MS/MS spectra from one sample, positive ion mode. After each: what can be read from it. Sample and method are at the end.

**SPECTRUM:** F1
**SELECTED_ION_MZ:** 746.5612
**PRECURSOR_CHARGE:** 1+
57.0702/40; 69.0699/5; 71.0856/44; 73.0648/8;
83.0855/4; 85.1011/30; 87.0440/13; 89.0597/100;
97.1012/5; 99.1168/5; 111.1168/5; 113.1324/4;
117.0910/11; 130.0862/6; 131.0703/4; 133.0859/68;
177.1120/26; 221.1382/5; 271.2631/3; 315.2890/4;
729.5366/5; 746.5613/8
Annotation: Ion C37H80NO13+, likely [M+NH4]+ of C37H76O13; structure open. Class: Organooxygen compounds. tR 7.2 min.
Peak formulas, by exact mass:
  57.0702: C4H9+
  69.0699: C5H9+
  71.0856: C5H11+
  73.0648: C4H9O+
  85.1011: C6H13+
  87.0440: C4H7O2+
  89.0597: C4H9O2+
  97.1012: C7H13+
  99.1168: C7H15+
  111.1168: C8H15+
  113.1324: C8H17+
  117.0910: C6H13O2+
  131.0703: C6H11O3+
  133.0859: C6H13O3+
  177.1120: C8H17O4+
  221.1382: C10H21O5+
  315.2890: C19H39O3+
  729.5366: C37H77O13+ (loss of NH3)
  746.5613: C37H80NO13+ precursor
Possible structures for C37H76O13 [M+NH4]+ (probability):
  0.30 CCCCCCCCCCCCCOCCOCCOCCOCCOCCOCCOCCOCCOCCOCCOCCOCCO
  0.06 CC(C)CCCCCCCCCCOCCOCCOCCOCCOCCOCCOCCOCCOCCOCCOCCOCCO
  0.64 none of these

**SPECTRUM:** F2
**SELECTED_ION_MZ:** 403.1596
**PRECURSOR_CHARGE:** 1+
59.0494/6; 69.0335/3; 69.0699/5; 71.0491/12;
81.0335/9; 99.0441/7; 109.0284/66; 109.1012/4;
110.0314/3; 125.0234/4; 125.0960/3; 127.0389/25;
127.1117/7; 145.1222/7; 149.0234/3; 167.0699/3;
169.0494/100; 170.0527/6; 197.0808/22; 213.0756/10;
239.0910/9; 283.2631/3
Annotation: Ion C18H27O10+, likely [M+H]+ of C18H26O10; structure open. Class: Carboxylic acids and derivatives. tR 7.0 min.
Peak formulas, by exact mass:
  59.0494: C3H7O+
  69.0699: C5H9+
  71.0491: C4H7O+
  81.0335: C5H5O+
  99.0441: C5H7O2+
  109.0284: C6H5O2+
  125.0234: C6H5O3+
  127.0389: C6H7O3+
  127.1117: C8H15O+
  145.1222: C8H17O2+
  169.0494: C8H9O4+
  197.0808: C10H13O4+
  213.0756: C10H13O5+ (loss of C8H14O5)
  239.0910: C12H15O5+ (loss of C6H12O5)

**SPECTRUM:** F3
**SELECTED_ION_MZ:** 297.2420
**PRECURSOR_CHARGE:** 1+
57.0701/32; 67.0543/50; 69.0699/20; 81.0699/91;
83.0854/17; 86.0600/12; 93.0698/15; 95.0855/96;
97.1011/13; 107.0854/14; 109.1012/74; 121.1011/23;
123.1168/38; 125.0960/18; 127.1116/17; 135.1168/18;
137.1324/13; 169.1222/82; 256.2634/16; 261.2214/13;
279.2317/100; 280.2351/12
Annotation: Composition C18H33O3+; not identified further. tR 7.0 min.
Peak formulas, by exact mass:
  57.0701: C4H9+
  67.0543: C5H7+
  69.0699: C5H9+
  81.0699: C6H9+
  83.0854: C6H11+
  93.0698: C7H9+
  95.0855: C7H11+
  97.1011: C7H13+
  107.0854: C8H11+ (loss of C10H22O3)
  109.1012: C8H13+ (loss of C10H20O3)
  121.1011: C9H13+ (loss of C9H20O3)
  123.1168: C9H15+ (loss of C9H18O3)
  125.0960: C8H13O+ (loss of C10H20O2)
  127.1116: C8H15O+ (loss of C10H18O2)
  135.1168: C10H15+ (loss of C8H18O3)
  137.1324: C10H17+ (loss of C8H16O3)
  169.1222: C10H17O2+ (loss of C8H16O)
  261.2214: C18H29O+ (loss of 2 H2O)
  279.2317: C18H31O2+ (loss of H2O)

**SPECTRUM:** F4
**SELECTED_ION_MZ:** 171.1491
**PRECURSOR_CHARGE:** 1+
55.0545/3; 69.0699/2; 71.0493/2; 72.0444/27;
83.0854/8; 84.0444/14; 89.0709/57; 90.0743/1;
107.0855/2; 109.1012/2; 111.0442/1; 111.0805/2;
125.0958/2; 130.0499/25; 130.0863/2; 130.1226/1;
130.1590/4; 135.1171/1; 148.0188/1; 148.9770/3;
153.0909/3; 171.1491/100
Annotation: Ion C9H19N2O+, likely [M+H]+ of C9H18N2O; structure open. tR 7.0 min.
Peak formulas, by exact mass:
  55.0545: C4H7+ (loss of C5H12N2O)
  72.0444: C3H6NO+ (loss of C6H13N)
  83.0854: C6H11+ (loss of C3H8N2O)
  84.0444: C4H6NO+ (loss of C5H13N)
  89.0709: C3H9N2O+ (loss of C6H10)
  171.1491: C9H19N2O+ precursor
Possible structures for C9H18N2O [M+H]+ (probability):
  0.14 3-Cyclohexyl-1,1-dimethylurea, CN(C)C(=O)NC1CCCCC1
  0.86 none of these

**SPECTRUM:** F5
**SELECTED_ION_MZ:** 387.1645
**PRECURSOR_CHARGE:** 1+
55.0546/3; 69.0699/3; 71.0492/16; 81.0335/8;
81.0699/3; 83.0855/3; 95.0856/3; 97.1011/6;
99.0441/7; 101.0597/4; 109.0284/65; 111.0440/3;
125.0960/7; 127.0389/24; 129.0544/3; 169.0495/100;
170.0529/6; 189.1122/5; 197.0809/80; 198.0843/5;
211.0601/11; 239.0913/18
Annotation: Ion formula probably C18H27O9+. tR 6.7 min.
Peak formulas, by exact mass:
  71.0492: C4H7O+
  81.0335: C5H5O+
  97.1011: C7H13+
  99.0441: C5H7O2+
  101.0597: C5H9O2+
  109.0284: C6H5O2+
  125.0960: C8H13O+
  127.0389: C6H7O3+
  169.0495: C8H9O4+
  189.1122: C9H17O4+ (loss of C9H10O5)
  197.0809: C10H13O4+ (loss of C8H14O5)
  211.0601: C10H11O5+ (loss of C8H16O4)
  239.0913: C12H15O5+ (loss of C6H12O4)
Possible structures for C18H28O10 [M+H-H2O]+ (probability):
  0.04 CC(=O)OCC1OC(O)C(OC(=O)C(C)C)C(OC(=O)C(C)C)C1OC(C)=O (in silico)
  0.03 CC(=O)OCC1OC(O)C(OC(C)=O)C(OC(=O)C(C)C)C1OC(=O)C(C)C (in silico)
  0.03 CC(=O)OCC1OC(O)C(OC(=O)C(C)C)C(OC(C)=O)C1OC(=O)C(C)C (in silico)
  0.90 none of these

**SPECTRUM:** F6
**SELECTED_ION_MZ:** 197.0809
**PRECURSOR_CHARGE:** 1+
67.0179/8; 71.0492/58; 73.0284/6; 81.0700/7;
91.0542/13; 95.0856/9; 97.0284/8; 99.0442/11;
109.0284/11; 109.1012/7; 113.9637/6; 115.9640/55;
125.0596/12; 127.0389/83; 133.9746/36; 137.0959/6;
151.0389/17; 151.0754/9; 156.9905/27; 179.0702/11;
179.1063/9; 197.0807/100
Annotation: Composition C10H13O4+; not identified further. tR 6.6 min.
Peak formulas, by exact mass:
  67.0179: C4H3O+ (loss of C6H10O3)
  71.0492: C4H7O+ (loss of C6H6O3)
  73.0284: C3H5O2+ (loss of C7H8O2)
  81.0700: C6H9+ (loss of C4H4O4)
  91.0542: C7H7+ (loss of C3H6O4)
  95.0856: C7H11+ (loss of C3H2O4)
  97.0284: C5H5O2+ (loss of C5H8O2)
  99.0442: C5H7O2+ (loss of C5H6O2)
  109.0284: C6H5O2+ (loss of C4H8O2)
  109.1012: C8H13+ (loss of C2O4)
  125.0596: C7H9O2+ (loss of C3H4O2)
  127.0389: C6H7O3+ (loss of C4H6O)
  151.0389: C8H7O3+ (loss of C2H6O)
  151.0754: C9H11O2+ (loss of CH2O2)
  179.0702: C10H11O3+ (loss of H2O)
  197.0807: C10H13O4+ precursor
Possible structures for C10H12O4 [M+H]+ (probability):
  0.13 Maltyl isobutyrate, Cc1occc(=O)c1OC(=O)C(C)C
  0.12 3-butanoyl-6-methylpyran-2,4-dione, CCCC(=O)C1C(=O)C=C(C)OC1=O
  0.03 (3,5-dihydroxyphenyl) butanoate, CCCC(=O)Oc1cc(O)cc(O)c1
  0.72 none of these

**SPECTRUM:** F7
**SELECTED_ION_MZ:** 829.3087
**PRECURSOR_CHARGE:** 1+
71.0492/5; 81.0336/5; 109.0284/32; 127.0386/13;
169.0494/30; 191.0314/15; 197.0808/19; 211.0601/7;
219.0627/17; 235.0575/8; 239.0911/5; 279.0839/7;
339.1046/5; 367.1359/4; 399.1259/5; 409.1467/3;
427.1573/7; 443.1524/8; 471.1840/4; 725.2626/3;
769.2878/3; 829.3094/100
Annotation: Ion C36H54NaO20+, likely [M+Na]+ of C36H54O20; structure open. tR 6.7 min.
Peak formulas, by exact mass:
  71.0492: C4H7O+
  81.0336: C5H5O+
  109.0284: C6H5O2+
  127.0386: C6H7O3+
  169.0494: C8H9O4+
  191.0314: C8H8NaO4+
  197.0808: C10H13O4+
  211.0601: C10H11O5+
  219.0627: C10H12NaO4+
  235.0575: C10H12NaO5+
  239.0911: C12H15O5+
  279.0839: C12H16NaO6+
  339.1046: C14H20NaO8+
  367.1359: C16H24NaO8+
  399.1259: C16H24NaO10+
  409.1467: C18H26NaO9+
  427.1573: C18H28NaO10+
  443.1524: C18H28NaO11+
  471.1840: C20H32NaO11+
  769.2878: C34H50NaO18+ (loss of C2H4O2)
  829.3094: C36H54NaO20+ precursor

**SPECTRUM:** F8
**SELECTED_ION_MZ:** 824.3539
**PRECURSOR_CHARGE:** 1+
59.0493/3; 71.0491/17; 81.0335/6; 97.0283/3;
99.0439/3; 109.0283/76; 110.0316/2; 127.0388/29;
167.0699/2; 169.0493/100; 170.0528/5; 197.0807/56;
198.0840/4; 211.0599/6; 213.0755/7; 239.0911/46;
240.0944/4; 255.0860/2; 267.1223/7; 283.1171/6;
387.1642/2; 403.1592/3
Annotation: Ion C36H58NO20+, likely [M+NH4]+ of C36H54O20; structure open. tR 6.5 min.
Peak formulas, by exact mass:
  71.0491: C4H7O+
  81.0335: C5H5O+
  109.0283: C6H5O2+
  127.0388: C6H7O3+
  169.0493: C8H9O4+
  197.0807: C10H13O4+
  211.0599: C10H11O5+
  213.0755: C10H13O5+
  239.0911: C12H15O5+
  267.1223: C14H19O5+
  283.1171: C14H19O6+

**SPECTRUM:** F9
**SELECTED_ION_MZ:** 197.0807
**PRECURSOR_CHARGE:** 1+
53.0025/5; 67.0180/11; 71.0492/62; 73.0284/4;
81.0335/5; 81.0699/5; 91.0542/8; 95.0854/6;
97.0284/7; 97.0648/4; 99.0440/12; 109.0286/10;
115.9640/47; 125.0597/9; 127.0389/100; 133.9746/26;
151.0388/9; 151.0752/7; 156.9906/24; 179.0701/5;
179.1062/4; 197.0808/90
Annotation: Composition C10H13O4+; not identified further. May be an in-source fragment. tR 7.0 min.
Peak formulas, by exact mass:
  53.0025: C3HO+ (loss of C7H12O3)
  67.0180: C4H3O+ (loss of C6H10O3)
  71.0492: C4H7O+ (loss of C6H6O3)
  73.0284: C3H5O2+ (loss of C7H8O2)
  81.0335: C5H5O+ (loss of C5H8O3)
  81.0699: C6H9+ (loss of C4H4O4)
  91.0542: C7H7+ (loss of C3H6O4)
  95.0854: C7H11+ (loss of C3H2O4)
  97.0284: C5H5O2+ (loss of C5H8O2)
  99.0440: C5H7O2+ (loss of C5H6O2)
  109.0286: C6H5O2+ (loss of C4H8O2)
  125.0597: C7H9O2+ (loss of C3H4O2)
  127.0389: C6H7O3+ (loss of C4H6O)
  151.0388: C8H7O3+ (loss of C2H6O)
  151.0752: C9H11O2+ (loss of CH2O2)
  179.0701: C10H11O3+ (loss of H2O)
  197.0808: C10H13O4+ precursor

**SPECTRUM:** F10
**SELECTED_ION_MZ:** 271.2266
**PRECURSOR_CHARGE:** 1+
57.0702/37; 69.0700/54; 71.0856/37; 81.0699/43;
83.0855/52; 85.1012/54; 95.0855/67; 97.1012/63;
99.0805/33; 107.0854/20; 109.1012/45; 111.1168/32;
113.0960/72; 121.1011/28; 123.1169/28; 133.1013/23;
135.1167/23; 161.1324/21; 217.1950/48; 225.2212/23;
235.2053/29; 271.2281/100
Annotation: Level 3: related to the [M+H-H2O]+ ion of 9,10-Dihydroxystearic acid, CCCCCCCCC(O)C(O)CCCCCCCC(=O)O, with -C2H4 (-28.0313 Da). Ion formula C16H31O3+. The link is tentative. tR 6.6 min.
Peak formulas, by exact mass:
  57.0702: C4H9+
  69.0700: C5H9+
  71.0856: C5H11+
  81.0699: C6H9+ (loss of C10H22O3)
  83.0855: C6H11+ (loss of C10H20O3)
  85.1012: C6H13+ (loss of C10H18O3)
  95.0855: C7H11+ (loss of C9H20O3)
  97.1012: C7H13+ (loss of C9H18O3)
  109.1012: C8H13+ (loss of C8H18O3)
  111.1168: C8H15+ (loss of C8H16O3)
  113.0960: C7H13O+ (loss of C9H18O2)
  123.1169: C9H15+ (loss of C7H16O3)
  133.1013: C10H13+ (loss of C6H18O3)
  217.1950: C16H25+ (loss of 3 H2O)
  225.2212: C15H29O+ (loss of CH2O2)
  235.2053: C16H27O+ (loss of 2 H2O)
  271.2281: C16H31O3+ precursor

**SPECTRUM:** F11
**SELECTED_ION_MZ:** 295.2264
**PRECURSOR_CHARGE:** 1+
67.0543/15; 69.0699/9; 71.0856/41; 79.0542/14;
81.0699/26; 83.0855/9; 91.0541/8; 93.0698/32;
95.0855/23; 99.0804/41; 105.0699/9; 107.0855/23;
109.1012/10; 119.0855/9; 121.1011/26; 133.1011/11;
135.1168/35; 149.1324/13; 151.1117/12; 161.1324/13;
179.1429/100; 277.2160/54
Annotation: Ion C18H31O3+, likely [M+H]+ of C18H30O3; structure open. tR 6.7 min.
Peak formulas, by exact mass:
  67.0543: C5H7+
  69.0699: C5H9+
  71.0856: C5H11+
  79.0542: C6H7+
  81.0699: C6H9+
  83.0855: C6H11+
  91.0541: C7H7+
  93.0698: C7H9+
  95.0855: C7H11+
  99.0804: C6H11O+ (loss of C12H20O2)
  105.0699: C8H9+ (loss of C10H22O3)
  107.0855: C8H11+ (loss of C10H20O3)
  109.1012: C8H13+ (loss of C10H18O3)
  119.0855: C9H11+ (loss of C9H20O3)
  121.1011: C9H13+ (loss of C9H18O3)
  133.1011: C10H13+ (loss of C8H18O3)
  135.1168: C10H15+ (loss of C8H16O3)
  149.1324: C11H17+ (loss of C7H14O3)
  151.1117: C10H15O+ (loss of C8H16O2)
  161.1324: C12H17+ (loss of C6H14O3)
  179.1429: C12H19O+ (loss of C6H12O2)
  277.2160: C18H29O2+ (loss of H2O)

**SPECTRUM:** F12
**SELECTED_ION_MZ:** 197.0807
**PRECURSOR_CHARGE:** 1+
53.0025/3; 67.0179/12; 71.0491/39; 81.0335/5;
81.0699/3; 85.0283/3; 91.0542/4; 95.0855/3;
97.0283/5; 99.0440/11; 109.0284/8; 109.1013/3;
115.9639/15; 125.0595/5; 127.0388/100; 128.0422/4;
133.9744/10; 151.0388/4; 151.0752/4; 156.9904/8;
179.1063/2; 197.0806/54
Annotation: Composition C10H13O4+; not identified further. May be an in-source fragment. tR 6.8 min.
Peak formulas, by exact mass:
  67.0179: C4H3O+ (loss of C6H10O3)
  71.0491: C4H7O+ (loss of C6H6O3)
  81.0335: C5H5O+ (loss of C5H8O3)
  97.0283: C5H5O2+ (loss of C5H8O2)
  99.0440: C5H7O2+ (loss of C5H6O2)
  109.0284: C6H5O2+ (loss of C4H8O2)
  125.0595: C7H9O2+ (loss of C3H4O2)
  127.0388: C6H7O3+ (loss of C4H6O)
  151.0388: C8H7O3+ (loss of C2H6O)
  151.0752: C9H11O2+ (loss of CH2O2)
  197.0806: C10H13O4+ precursor

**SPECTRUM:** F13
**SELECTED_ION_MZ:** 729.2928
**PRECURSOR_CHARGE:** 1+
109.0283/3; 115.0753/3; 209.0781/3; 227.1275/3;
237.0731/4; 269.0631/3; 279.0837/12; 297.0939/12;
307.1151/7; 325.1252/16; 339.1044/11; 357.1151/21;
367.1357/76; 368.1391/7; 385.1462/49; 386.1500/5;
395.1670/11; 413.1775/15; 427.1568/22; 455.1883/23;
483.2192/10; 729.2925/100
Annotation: Ion C32H50NaO17+, likely [M+Na]+ of C32H50O17; structure open. tR 6.5 min.
Peak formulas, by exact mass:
  209.0781: C9H14NaO4+
  237.0731: C10H14NaO5+
  279.0837: C12H16NaO6+
  297.0939: C12H18NaO7+
  307.1151: C14H20NaO6+
  325.1252: C14H22NaO7+
  339.1044: C14H20NaO8+
  357.1151: C14H22NaO9+
  367.1357: C16H24NaO8+
  385.1462: C16H26NaO9+
  395.1670: C18H28NaO8+
  413.1775: C18H30NaO9+
  427.1568: C18H28NaO10+
  455.1883: C20H32NaO10+
  483.2192: C22H36NaO10+
  729.2925: C32H50NaO17+ precursor

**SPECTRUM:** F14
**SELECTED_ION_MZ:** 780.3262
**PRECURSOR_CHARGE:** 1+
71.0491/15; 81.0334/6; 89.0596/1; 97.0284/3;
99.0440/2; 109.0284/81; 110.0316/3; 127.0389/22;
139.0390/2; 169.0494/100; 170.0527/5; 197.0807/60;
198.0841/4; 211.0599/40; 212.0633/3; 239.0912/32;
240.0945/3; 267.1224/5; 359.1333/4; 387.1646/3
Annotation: Ion C34H54NO19+, likely [M+NH4]+ of C34H50O19; structure open. tR 6.9 min.
Peak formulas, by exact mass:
  71.0491: C4H7O+
  81.0334: C5H5O+
  109.0284: C6H5O2+
  127.0389: C6H7O3+
  169.0494: C8H9O4+
  197.0807: C10H13O4+
  211.0599: C10H11O5+
  239.0912: C12H15O5+
  267.1224: C14H19O5+
Possible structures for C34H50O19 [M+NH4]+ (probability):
  0.21 CC(=O)OC1C(COC(=O)C(C)C)OC(OC2(COC(=O)C(C)C)OC(COC(=O)C(C)C)C(OC(C)=O)C2OC(C)=O)C(OC(C)=O)C1OC(C)=O
  0.79 none of these

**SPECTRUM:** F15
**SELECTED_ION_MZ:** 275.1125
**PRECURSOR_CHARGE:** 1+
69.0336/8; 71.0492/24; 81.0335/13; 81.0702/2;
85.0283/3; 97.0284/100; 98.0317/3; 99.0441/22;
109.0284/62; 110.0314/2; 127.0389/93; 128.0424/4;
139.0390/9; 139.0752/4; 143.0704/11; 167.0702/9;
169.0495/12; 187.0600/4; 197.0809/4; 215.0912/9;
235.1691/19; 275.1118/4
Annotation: Composition C12H19O7+; not identified further. tR 6.5 min.
Peak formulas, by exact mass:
  69.0336: C4H5O+
  71.0492: C4H7O+
  81.0335: C5H5O+ (loss of C7H14O6)
  97.0284: C5H5O2+ (loss of C7H14O5)
  99.0441: C5H7O2+ (loss of C7H12O5)
  109.0284: C6H5O2+ (loss of C6H14O5)
  127.0389: C6H7O3+ (loss of C6H12O4)
  139.0390: C7H7O3+ (loss of C5H12O4)
  139.0752: C8H11O2+ (loss of C4H8O5)
  143.0704: C7H11O3+ (loss of C5H8O4)
  167.0702: C9H11O3+ (loss of C3H8O4)
  169.0495: C8H9O4+ (loss of C4H10O3)
  187.0600: C8H11O5+ (loss of C4H8O2)
  197.0809: C10H13O4+ (loss of C2H6O3)
  215.0912: C10H15O5+ (loss of C2H4O2)
  275.1118: C12H19O7+ precursor

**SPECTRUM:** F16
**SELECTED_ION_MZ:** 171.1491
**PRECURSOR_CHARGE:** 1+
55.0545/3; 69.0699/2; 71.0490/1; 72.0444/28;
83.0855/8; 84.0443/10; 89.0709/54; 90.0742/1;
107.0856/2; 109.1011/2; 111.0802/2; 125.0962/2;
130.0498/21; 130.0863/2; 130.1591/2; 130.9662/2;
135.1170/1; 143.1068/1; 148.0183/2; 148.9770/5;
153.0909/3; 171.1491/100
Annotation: Ion C9H19N2O+, likely [M+H]+ of C9H18N2O; structure open. tR 6.5 min.
Peak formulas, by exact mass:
  55.0545: C4H7+ (loss of C5H12N2O)
  72.0444: C3H6NO+ (loss of C6H13N)
  83.0855: C6H11+ (loss of C3H8N2O)
  84.0443: C4H6NO+ (loss of C5H13N)
  89.0709: C3H9N2O+ (loss of C6H10)
  107.0856: C8H11+ (loss of CH8N2O)
  171.1491: C9H19N2O+ precursor
Possible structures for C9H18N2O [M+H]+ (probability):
  0.14 3-Cyclohexyl-1,1-dimethylurea, CN(C)C(=O)NC1CCCCC1
  0.86 none of these

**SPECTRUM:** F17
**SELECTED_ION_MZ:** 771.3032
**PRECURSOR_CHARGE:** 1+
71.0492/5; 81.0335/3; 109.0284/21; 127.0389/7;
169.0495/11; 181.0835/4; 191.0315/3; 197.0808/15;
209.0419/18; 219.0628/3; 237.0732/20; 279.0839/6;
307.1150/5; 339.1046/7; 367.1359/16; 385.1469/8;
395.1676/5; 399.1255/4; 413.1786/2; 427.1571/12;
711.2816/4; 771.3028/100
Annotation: Ion C34H52NaO18+, likely [M+Na]+ of C34H52O18; structure open. tR 6.7 min.
Peak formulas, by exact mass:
  71.0492: C4H7O+
  81.0335: C5H5O+
  109.0284: C6H5O2+
  127.0389: C6H7O3+
  169.0495: C8H9O4+
  181.0835: C8H14NaO3+
  191.0315: C8H8NaO4+
  197.0808: C10H13O4+
  209.0419: C8H10NaO5+
  219.0628: C10H12NaO4+
  237.0732: C10H14NaO5+
  279.0839: C12H16NaO6+
  307.1150: C14H20NaO6+
  339.1046: C14H20NaO8+
  367.1359: C16H24NaO8+
  385.1469: C16H26NaO9+
  395.1676: C18H28NaO8+
  399.1255: C16H24NaO10+
  413.1786: C18H30NaO9+
  427.1571: C18H28NaO10+
  711.2816: C32H48NaO16+ (loss of C2H4O2)
  771.3028: C34H52NaO18+ precursor

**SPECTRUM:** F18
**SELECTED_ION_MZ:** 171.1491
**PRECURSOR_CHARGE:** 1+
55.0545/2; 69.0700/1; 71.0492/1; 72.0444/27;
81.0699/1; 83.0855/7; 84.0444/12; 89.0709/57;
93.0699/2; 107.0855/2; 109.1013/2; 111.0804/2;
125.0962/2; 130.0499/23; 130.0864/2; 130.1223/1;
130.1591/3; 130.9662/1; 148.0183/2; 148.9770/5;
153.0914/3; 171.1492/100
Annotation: Ion C9H19N2O+, likely [M+H]+ of C9H18N2O; structure open. tR 6.6 min.
Peak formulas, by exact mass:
  55.0545: C4H7+ (loss of C5H12N2O)
  72.0444: C3H6NO+ (loss of C6H13N)
  83.0855: C6H11+ (loss of C3H8N2O)
  84.0444: C4H6NO+ (loss of C5H13N)
  89.0709: C3H9N2O+ (loss of C6H10)
  107.0855: C8H11+ (loss of CH8N2O)
  171.1492: C9H19N2O+ precursor
Possible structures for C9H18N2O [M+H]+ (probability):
  0.14 3-Cyclohexyl-1,1-dimethylurea, CN(C)C(=O)NC1CCCCC1
  0.86 none of these

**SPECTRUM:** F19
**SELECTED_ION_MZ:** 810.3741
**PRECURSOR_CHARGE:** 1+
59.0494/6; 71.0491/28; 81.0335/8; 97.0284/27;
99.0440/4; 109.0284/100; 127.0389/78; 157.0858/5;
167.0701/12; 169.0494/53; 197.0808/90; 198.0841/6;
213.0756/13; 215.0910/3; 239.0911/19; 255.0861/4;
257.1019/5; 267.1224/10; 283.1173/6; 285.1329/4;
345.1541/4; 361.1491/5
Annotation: Ion C36H60NO19+, likely [M+NH4]+ of C36H56O19; structure open. tR 6.6 min.
Peak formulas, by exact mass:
  59.0494: C3H7O+
  71.0491: C4H7O+
  81.0335: C5H5O+
  97.0284: C5H5O2+
  99.0440: C5H7O2+
  109.0284: C6H5O2+
  127.0389: C6H7O3+
  157.0858: C8H13O3+
  167.0701: C9H11O3+
  169.0494: C8H9O4+
  197.0808: C10H13O4+
  213.0756: C10H13O5+
  239.0911: C12H15O5+
  257.1019: C12H17O6+
  267.1224: C14H19O5+
  283.1173: C14H19O6+
  361.1491: C16H25O9+

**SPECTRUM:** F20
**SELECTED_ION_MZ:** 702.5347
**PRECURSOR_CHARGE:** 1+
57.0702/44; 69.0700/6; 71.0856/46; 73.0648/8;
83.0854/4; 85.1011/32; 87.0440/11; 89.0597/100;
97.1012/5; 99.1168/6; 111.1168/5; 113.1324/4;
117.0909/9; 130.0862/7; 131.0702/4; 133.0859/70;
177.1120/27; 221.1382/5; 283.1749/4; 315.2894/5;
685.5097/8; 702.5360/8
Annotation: Ion C35H76NO12+, likely [M+NH4]+ of C35H72O12; structure open. Class: Organooxygen compounds. tR 7.1 min.
Peak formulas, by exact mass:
  57.0702: C4H9+
  69.0700: C5H9+
  71.0856: C5H11+
  73.0648: C4H9O+
  83.0854: C6H11+
  85.1011: C6H13+
  87.0440: C4H7O2+
  89.0597: C4H9O2+
  97.1012: C7H13+
  99.1168: C7H15+
  111.1168: C8H15+
  117.0909: C6H13O2+
  133.0859: C6H13O3+
  177.1120: C8H17O4+
  221.1382: C10H21O5+
  315.2894: C19H39O3+
  685.5097: C35H73O12+ (loss of NH3)
  702.5360: C35H76NO12+ precursor
Possible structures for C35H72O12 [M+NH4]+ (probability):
  0.30 CCCCCCCCCCCCCOCCOCCOCCOCCOCCOCCOCCOCCOCCOCCOCCO
  0.08 CC(C)CCCCCCCCCCOCCOCCOCCOCCOCCOCCOCCOCCOCCOCCOCCO
  0.62 none of these

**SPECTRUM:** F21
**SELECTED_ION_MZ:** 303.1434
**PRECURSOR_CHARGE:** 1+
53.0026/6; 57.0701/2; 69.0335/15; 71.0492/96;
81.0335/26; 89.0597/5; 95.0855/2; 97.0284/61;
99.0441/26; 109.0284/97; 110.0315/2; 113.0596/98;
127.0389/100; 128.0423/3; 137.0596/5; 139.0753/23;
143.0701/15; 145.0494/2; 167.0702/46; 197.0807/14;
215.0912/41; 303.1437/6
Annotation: Composition C14H23O7+; not identified further. tR 7.0 min.
Peak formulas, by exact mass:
  53.0026: C3HO+
  69.0335: C4H5O+
  71.0492: C4H7O+
  81.0335: C5H5O+
  89.0597: C4H9O2+
  97.0284: C5H5O2+
  99.0441: C5H7O2+
  109.0284: C6H5O2+ (loss of C8H18O5)
  113.0596: C6H9O2+ (loss of C8H14O5)
  127.0389: C6H7O3+ (loss of C8H16O4)
  137.0596: C8H9O2+ (loss of C6H14O5)
  139.0753: C8H11O2+ (loss of C6H12O5)
  143.0701: C7H11O3+ (loss of C7H12O4)
  167.0702: C9H11O3+ (loss of C5H12O4)
  197.0807: C10H13O4+ (loss of C4H10O3)
  215.0912: C10H15O5+ (loss of C4H8O2)
  303.1437: C14H23O7+ precursor

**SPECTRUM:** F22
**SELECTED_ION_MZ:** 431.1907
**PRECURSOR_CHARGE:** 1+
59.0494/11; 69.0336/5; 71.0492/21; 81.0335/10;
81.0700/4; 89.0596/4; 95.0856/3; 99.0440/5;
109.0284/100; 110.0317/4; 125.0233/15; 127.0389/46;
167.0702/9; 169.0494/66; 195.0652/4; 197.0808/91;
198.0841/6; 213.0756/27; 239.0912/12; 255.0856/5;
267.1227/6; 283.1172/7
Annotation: Ion formula probably C20H31O10+. tR 7.0 min.
Peak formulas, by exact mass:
  59.0494: C3H7O+
  69.0336: C4H5O+
  71.0492: C4H7O+
  81.0335: C5H5O+
  89.0596: C4H9O2+
  99.0440: C5H7O2+
  109.0284: C6H5O2+
  125.0233: C6H5O3+
  127.0389: C6H7O3+
  167.0702: C9H11O3+
  169.0494: C8H9O4+
  197.0808: C10H13O4+
  213.0756: C10H13O5+
  239.0912: C12H15O5+ (loss of C8H16O5)
  255.0856: C12H15O6+ (loss of C8H16O4)
  267.1227: C14H19O5+ (loss of C6H12O5)
  283.1172: C14H19O6+ (loss of C6H12O4)

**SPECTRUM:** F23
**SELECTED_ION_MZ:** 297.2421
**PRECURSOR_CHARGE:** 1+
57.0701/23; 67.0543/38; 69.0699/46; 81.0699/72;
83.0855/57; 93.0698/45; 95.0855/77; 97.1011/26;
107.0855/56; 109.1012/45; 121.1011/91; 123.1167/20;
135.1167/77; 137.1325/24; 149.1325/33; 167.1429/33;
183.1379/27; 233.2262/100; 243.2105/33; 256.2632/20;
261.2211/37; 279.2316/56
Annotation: Composition C18H33O3+; not identified further. tR 7.1 min.
Peak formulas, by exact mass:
  57.0701: C4H9+
  67.0543: C5H7+
  69.0699: C5H9+
  81.0699: C6H9+
  83.0855: C6H11+
  93.0698: C7H9+
  95.0855: C7H11+
  97.1011: C7H13+
  107.0855: C8H11+ (loss of C10H22O3)
  109.1012: C8H13+ (loss of C10H20O3)
  121.1011: C9H13+ (loss of C9H20O3)
  123.1167: C9H15+ (loss of C9H18O3)
  135.1167: C10H15+ (loss of C8H18O3)
  137.1325: C10H17+ (loss of C8H16O3)
  149.1325: C11H17+ (loss of C7H16O3)
  167.1429: C11H19O+ (loss of C7H14O2)
  183.1379: C11H19O2+ (loss of C7H14O)
  233.2262: C17H29+ (loss of CH2O2 + H2O)
  243.2105: C18H27+ (loss of 3 H2O)
  261.2211: C18H29O+ (loss of 2 H2O)
  279.2316: C18H31O2+ (loss of H2O)

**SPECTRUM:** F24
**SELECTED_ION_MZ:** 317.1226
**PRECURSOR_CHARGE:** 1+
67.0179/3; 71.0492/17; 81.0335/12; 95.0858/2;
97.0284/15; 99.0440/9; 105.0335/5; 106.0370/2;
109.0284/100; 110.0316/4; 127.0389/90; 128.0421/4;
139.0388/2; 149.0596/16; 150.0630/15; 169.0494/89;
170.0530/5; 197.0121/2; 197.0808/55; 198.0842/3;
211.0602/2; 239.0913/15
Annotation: Composition C14H21O8+; not identified further. tR 6.8 min.
Peak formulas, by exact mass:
  71.0492: C4H7O+
  81.0335: C5H5O+
  97.0284: C5H5O2+
  99.0440: C5H7O2+
  105.0335: C7H5O+
  109.0284: C6H5O2+
  127.0389: C6H7O3+ (loss of C8H14O5)
  149.0596: C9H9O2+ (loss of C5H12O6)
  169.0494: C8H9O4+ (loss of C6H12O4)
  197.0808: C10H13O4+ (loss of C4H8O4)
  239.0913: C12H15O5+ (loss of C2H6O3)

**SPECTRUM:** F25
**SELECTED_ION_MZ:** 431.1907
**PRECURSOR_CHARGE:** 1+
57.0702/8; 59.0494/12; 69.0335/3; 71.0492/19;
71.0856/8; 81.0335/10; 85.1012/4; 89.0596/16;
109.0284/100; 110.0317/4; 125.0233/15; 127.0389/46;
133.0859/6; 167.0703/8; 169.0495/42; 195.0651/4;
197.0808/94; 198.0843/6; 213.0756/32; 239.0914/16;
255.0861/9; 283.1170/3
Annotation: Ion formula probably C20H31O10+. tR 7.2 min.
Peak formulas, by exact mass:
  57.0702: C4H9+
  59.0494: C3H7O+
  71.0492: C4H7O+
  71.0856: C5H11+
  81.0335: C5H5O+
  89.0596: C4H9O2+
  109.0284: C6H5O2+
  125.0233: C6H5O3+
  127.0389: C6H7O3+
  133.0859: C6H13O3+
  167.0703: C9H11O3+
  169.0495: C8H9O4+
  195.0651: C10H11O4+
  197.0808: C10H13O4+
  213.0756: C10H13O5+
  239.0914: C12H15O5+ (loss of C8H16O5)
  255.0861: C12H15O6+ (loss of C8H16O4)

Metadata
Source given for the study: built environment
Mass spectrometer: Q Exactive
Preparation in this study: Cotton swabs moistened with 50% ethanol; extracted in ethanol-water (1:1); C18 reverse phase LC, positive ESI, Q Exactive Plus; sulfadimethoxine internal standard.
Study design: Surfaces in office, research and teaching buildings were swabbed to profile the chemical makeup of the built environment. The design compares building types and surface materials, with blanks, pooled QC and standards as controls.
Setting: office building
Method: C18 positive ESI Q Exactive Plus
Material: metal surface swab
Extract: 50% ethanol
Surface location: flag
Study: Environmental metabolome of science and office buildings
